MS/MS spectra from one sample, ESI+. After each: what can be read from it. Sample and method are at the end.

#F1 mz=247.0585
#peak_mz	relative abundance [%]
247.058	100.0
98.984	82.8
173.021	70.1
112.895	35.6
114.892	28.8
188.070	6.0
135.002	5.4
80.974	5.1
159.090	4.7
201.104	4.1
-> Ion C6H16O8P+, likely [M+H]+ of C6H15O8P; structure open. (p = 0.92). Observed at 0.3 min.
Assigned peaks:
  247.058 C6H16O8P+ precursor
  173.021 C3H10O6P+ (C3H6O2 lost)
  98.984 H4O4P+ (C6H12O4 lost)
  80.974 H2O3P+ (C6H14O5 lost)
Candidates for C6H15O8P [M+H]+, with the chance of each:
  0.50 glycero-3-phospho-(1'-glycerol), O=P(O)(OCC(O)CO)OCC(O)CO
  0.15 bis(1,3-dihydroxypropan-2-yl) hydrogen phosphate, O=P(O)(OC(CO)CO)OC(CO)CO
  0.35 other

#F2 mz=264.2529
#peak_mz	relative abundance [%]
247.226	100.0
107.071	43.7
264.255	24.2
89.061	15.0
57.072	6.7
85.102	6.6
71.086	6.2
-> Ion C14H34NO3+, likely [M+NH4]+ of C14H30O3; structure open. (p = 0.93). Observed at 1.3 min.
Assigned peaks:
  264.255 C14H34NO3+ precursor
  247.226 C14H31O3+ (NH3 lost)
  107.071 C4H11O3+ (C10H23N lost)
  85.102 C6H13+ (C8H21NO3 lost)
  71.086 C5H11+ (C9H23NO3 lost)
Candidates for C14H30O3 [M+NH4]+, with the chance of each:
  0.42 2-(2-decoxyethoxy)ethanol, CCCCCCCCCCOCCOCCO
  0.05 2-[2-(8-methylnonoxy)ethoxy]ethanol, CC(C)CCCCCCCOCCOCCO
  0.04 2-[2-(3-methylnonoxy)ethoxy]ethanol, CCCCCCC(C)CCOCCOCCO
  0.03 2-[2-(7-methylnonoxy)ethoxy]ethanol, CCC(C)CCCCCCOCCOCCO
  0.46 other

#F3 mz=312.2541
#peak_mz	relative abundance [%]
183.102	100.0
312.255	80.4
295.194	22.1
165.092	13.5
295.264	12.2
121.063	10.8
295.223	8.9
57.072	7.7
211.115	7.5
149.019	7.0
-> The ion is C18H34NO3+. (p = 0.99). Observed at 1.3 min.
Assigned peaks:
  312.255 C18H34NO3+ precursor
  183.102 C10H15O3+ (C8H19N lost)
  165.092 C10H13O2+ (C8H21NO lost)

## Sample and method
Organism or sample type: Homo sapiens
Genotype: PPP1R3B overexpression
Medium: delipidated serum DMEM
Treatment: oleic acid 200 uM
Time: 24 h
Strain: HuH-7 Lok
Method: positive mode QTOF lipidomics
Material: cultured hepatoma cells
Study: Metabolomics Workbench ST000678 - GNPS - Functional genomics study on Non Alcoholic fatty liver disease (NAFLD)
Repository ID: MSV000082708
